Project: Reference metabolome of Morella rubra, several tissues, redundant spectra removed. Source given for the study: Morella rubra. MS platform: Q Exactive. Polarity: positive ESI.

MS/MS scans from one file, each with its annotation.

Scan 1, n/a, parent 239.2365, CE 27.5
mz 57.0707 abund 100 (C4H9+); mz 95.0860 abund 74 (C7H11+); mz 71.0863 abund 63 (C5H11+)
mz 81.0705 abund 53 (C6H9+); mz 67.0550 abund 49 (C5H7+); mz 83.0862 abund 29 (C6H11+)
mz 85.1018 abund 28 (C6H13+); mz 109.1015 abund 27 (C8H13+); mz 69.0707 abund 27 (C5H9+)
mz 55.0551 abund 23 (C4H7+); mz 97.1016 abund 13 (C7H13+); mz 123.1169 abund 7 (C9H15+)
mz 69.8808 abund 5; mz 79.0549 abund 4 (C6H7+); mz 85.0653 abund 4 (C5H9O+)
mz 137.1324 abund 4; mz 93.0704 abund 3; mz 239.2363 abund 3 (C16H31O+ (precursor))
Assignment: The ion is C16H31O+. Class: Fatty Acyls. Estimated probability 1.00.

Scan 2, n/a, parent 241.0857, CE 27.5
mz 163.0389 abund 100 (C9H7O3+); mz 135.0440 abund 63 (C8H7O2+); mz 241.0857 abund 60 (C15H13O3+ (precursor))
mz 91.0547 abund 17 (C7H7+); mz 107.0495 abund 6 (C7H7O+); mz 213.0910 abund 6 (C14H13O2+)
mz 103.0546 abund 6 (C8H7+); mz 195.0810 abund 4; mz 223.0753 abund 4 (C15H11O2+)
mz 167.0852 abund 3; mz 152.0621 abund 3; mz 150.0309 abund 2
mz 226.0624 abund 2; mz 68.9979 abund 2; mz 105.0337 abund 2 (C7H5O+)
mz 79.0549 abund 2 (C6H7+); mz 95.0494 abund 2; mz 131.0494 abund 2 (C9H7O+)
Assignment: Level 3: related to the [M+H]+ ion of Chalcone, O=C(C=Cc1ccccc1)c1ccccc1, with +O2 (+31.9898 Da). Likely C15H12O3, observed as [M+H]+. Reads as two more oxygens. The scaffold is a hypothesis.

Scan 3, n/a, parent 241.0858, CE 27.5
mz 163.0389 abund 100 (C9H7O3+); mz 135.0441 abund 60 (C8H7O2+); mz 241.0859 abund 54 (C15H13O3+ (precursor))
mz 91.0548 abund 19 (C7H7+); mz 107.0494 abund 7 (C7H7O+); mz 103.0546 abund 7 (C8H7+)
mz 213.0908 abund 6 (C14H13O2+); mz 223.0757 abund 4 (C15H11O2+); mz 195.0803 abund 3
mz 167.0853 abund 3; mz 150.0311 abund 2; mz 131.0494 abund 2 (C9H7O+)
mz 68.9978 abund 2; mz 152.0622 abund 2; mz 226.0621 abund 2
mz 79.0549 abund 2 (C6H7+); mz 105.0338 abund 1 (C7H5O+); mz 165.0701 abund 1 (C13H9+)
Assignment: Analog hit: Chalcone | O=C(C=Cc1ccccc1)c1ccccc1 | [M+H]+ | delta +31.9898 | +O2. Likely C15H12O3, observed as [M+H]+. Reads as two more oxygens. Treat the relationship as a lead only.

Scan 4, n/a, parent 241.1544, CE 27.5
mz 241.1544 abund 100 (C12H21N2O3+ (precursor)); mz 58.0659 abund 20 (C3H8N+); mz 84.0813 abund 11 (C5H10N+)
mz 196.0967 abund 6 (C10H14NO3+); mz 128.1071 abund 4 (C7H14NO+); mz 70.0658 abund 3 (C4H8N+)
mz 164.0704 abund 3 (C9H10NO2+); mz 98.0969 abund 2 (C6H12N+); mz 144.1016 abund 1 (C7H14NO2+)
mz 168.1018 abund 1 (C9H14NO2+); mz 81.0341 abund 1
Assignment: The ion is C12H21N2O3+. Class: Carboxylic acids and derivatives. Estimated probability 1.00.
Possible structures (probability): N,N-dimethyl-prolyl-proline, C[N+]1(C)CCCC1C(=O)N1CCCC1C(=O)O as [M]+ (30%); CN(C)CCC=CC(=O)N1CCCC1C(=O)O as [M+H]+ (in silico) (3%); none of these (67%)

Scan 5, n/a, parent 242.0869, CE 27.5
mz 189.0393 abund 100 (C7H9O6+); mz 157.0132 abund 48 (C6H5O5+); mz 115.0392 abund 40 (C5H7O3+)
mz 57.0342 abund 29 (C3H5O+); mz 58.0659 abund 25; mz 101.0236 abund 22 (C4H5O3+)
mz 129.0182 abund 21 (C5H5O4+); mz 110.0716 abund 20; mz 85.0291 abund 20 (C4H5O2+)
mz 70.0658 abund 18; mz 97.0288 abund 18 (C5H5O2+); mz 56.9656 abund 18
mz 143.0341 abund 17 (C6H7O4+); mz 113.9639 abund 15; mz 61.0293 abund 15 (C2H5O2+)
mz 161.0446 abund 14 (C6H9O5+); mz 71.0135 abund 12 (C3H3O2+); mz 72.9376 abund 12
Assignment: The ion is C7H16NO8+. Estimated probability 1.00.

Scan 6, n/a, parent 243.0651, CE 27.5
mz 149.0233 abund 100 (C8H5O3+); mz 215.0702 abund 97 (C13H11O3+); mz 243.0652 abund 52 (C14H11O4+ (precursor))
mz 121.0286 abund 18 (C7H5O2+); mz 197.0597 abund 12 (C13H9O2+); mz 169.0647 abund 9 (C12H9O+)
mz 107.0496 abund 7 (C7H7O+); mz 141.0698 abund 7 (C11H9+); mz 68.9978 abund 5 (C3HO2+)
mz 147.0439 abund 4; mz 147.0805 abund 3; mz 65.0394 abund 2
mz 187.0757 abund 2; mz 145.0648 abund 2; mz 131.0491 abund 2
mz 173.0596 abund 2; mz 55.0187 abund 1; mz 150.0270 abund 1
Assignment: Ion C14H11O4+, likely [M+H]+ of C14H10O4; structure open. Estimated probability 0.86.
Possible structures for C14H10O4 [M+H]+ (probability): 6-hydroxy-3-(4-hydroxyphenyl)-3H-1-benzofuran-2-one, O=C1Oc2cc(O)ccc2C1c1ccc(O)cc1 (22%); none of these (78%)

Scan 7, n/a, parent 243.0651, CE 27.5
mz 131.0492 abund 100 (C9H7O+); mz 103.0546 abund 39 (C8H7+); mz 157.0132 abund 7
mz 243.0649 abund 2 (C14H11O4+ (precursor)); mz 105.0702 abund 2; mz 132.0524 abund 2
mz 201.0547 abund 2; mz 81.0704 abund 1
Assignment: Ion C14H11O4+, likely [M+H]+ of C14H10O4; structure open. Estimated probability 0.82.

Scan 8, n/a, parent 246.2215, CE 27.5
mz 246.2216 abund 100 (C17H28N+ (precursor)); mz 95.0861 abund 12 (C7H11+); mz 189.1638 abund 12 (C14H21+)
mz 81.0705 abund 11 (C6H9+); mz 107.0861 abund 9 (C8H11+); mz 119.0858 abund 9 (C9H11+)
mz 109.1016 abund 8 (C8H13+); mz 105.0703 abund 8 (C8H9+); mz 93.0705 abund 7 (C7H9+)
mz 133.1012 abund 7 (C10H13+); mz 149.1324 abund 7 (C11H17+); mz 69.0706 abund 6 (C5H9+)
mz 229.1224 abund 6; mz 121.1014 abund 6 (C9H13+); mz 123.1170 abund 5 (C9H15+)
mz 135.1167 abund 5 (C10H15+); mz 108.0813 abund 5 (C7H10N+); mz 187.1115 abund 5
Assignment: The ion is C17H28N+. Estimated probability 0.99.

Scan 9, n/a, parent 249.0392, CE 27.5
mz 97.0288 abund 100 (C5H5O2+); mz 181.0130 abund 15 (C8H5O5+); mz 249.0392 abund 11 (C12H9O6+ (precursor))
mz 231.0285 abund 10 (C12H7O5+); mz 203.0337 abund 10 (C11H7O4+); mz 147.0440 abund 8 (C9H7O2+)
mz 153.0181 abund 8 (C7H5O4+); mz 175.0389 abund 7 (C10H7O3+); mz 91.0547 abund 4
mz 119.0493 abund 4; mz 221.0435 abund 2; mz 125.0234 abund 2
mz 193.0503 abund 1; mz 55.0186 abund 1; mz 79.0186 abund 1
mz 103.0546 abund 1; mz 131.0492 abund 1; mz 143.0338 abund 1
Assignment: The ion is C12H9O6+. Estimated probability 0.98.

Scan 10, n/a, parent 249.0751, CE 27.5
mz 249.0756 abund 100 (C13H13O5+ (precursor)); mz 161.0597 abund 58 (C10H9O2+); mz 165.0546 abund 42 (C9H9O3+)
mz 147.0439 abund 31 (C9H7O2+); mz 123.0077 abund 24; mz 207.0653 abund 20 (C11H11O4+)
mz 221.0810 abund 20 (C12H13O4+); mz 193.0496 abund 17 (C10H9O4+); mz 203.0698 abund 16 (C12H11O3+)
mz 175.0754 abund 13 (C11H11O2+); mz 179.0344 abund 12 (C9H7O4+); mz 83.0134 abund 12 (C4H3O2+)
mz 81.0705 abund 10 (C6H9+); mz 206.0573 abund 9 (C11H10O4+•); mz 179.0703 abund 9 (C10H11O3+)
mz 189.0550 abund 9 (C11H9O3+); mz 91.0546 abund 7 (C7H7+); mz 105.0700 abund 7 (C8H9+)
Assignment: Best ion formula, uncertain: C13H13O5+. Estimated probability 0.87.

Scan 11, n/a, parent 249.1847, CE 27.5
mz 249.1849 abund 100 (C16H25O2+ (precursor)); mz 133.1012 abund 70 (C10H13+); mz 119.0857 abund 53 (C9H11+)
mz 121.1013 abund 48 (C9H13+); mz 107.0858 abund 46 (C8H11+); mz 189.1635 abund 36 (C14H21+)
mz 69.0706 abund 33 (C5H9+); mz 95.0860 abund 32 (C7H11+); mz 147.1168 abund 32 (C11H15+)
mz 93.0703 abund 32 (C7H9+); mz 135.1167 abund 31 (C10H15+); mz 105.0701 abund 27 (C8H9+)
mz 81.0705 abund 25 (C6H9+); mz 231.1743 abund 24 (C16H23O+); mz 193.1223 abund 22 (C12H17O2+)
mz 179.1064 abund 21 (C11H15O2+); mz 109.1014 abund 19 (C8H13+); mz 55.0551 abund 19 (C4H7+)
Assignment: The ion is C16H25O2+. Estimated probability 1.00.

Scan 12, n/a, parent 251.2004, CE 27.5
mz 67.0550 abund 100 (C5H7+); mz 81.0705 abund 96 (C6H9+); mz 95.0860 abund 87 (C7H11+)
mz 98.9846 abund 50; mz 109.1015 abund 45 (C8H13+); mz 251.2005 abund 34 (C16H27O2+ (precursor))
mz 93.0704 abund 30 (C7H9+); mz 79.0549 abund 29 (C6H7+); mz 121.1014 abund 28 (C9H13+)
mz 107.0858 abund 21 (C8H11+); mz 133.1011 abund 20 (C10H13+); mz 91.0548 abund 18 (C7H7+)
mz 135.1168 abund 17 (C10H15+); mz 55.0551 abund 16 (C4H7+); mz 83.0861 abund 16 (C6H11+)
mz 215.1792 abund 15 (C16H23+); mz 69.0706 abund 12 (C5H9+); mz 123.1170 abund 11 (C9H15+)
Assignment: The ion is C16H27O2+. Class: Fatty Acyls. Estimated probability 1.00.
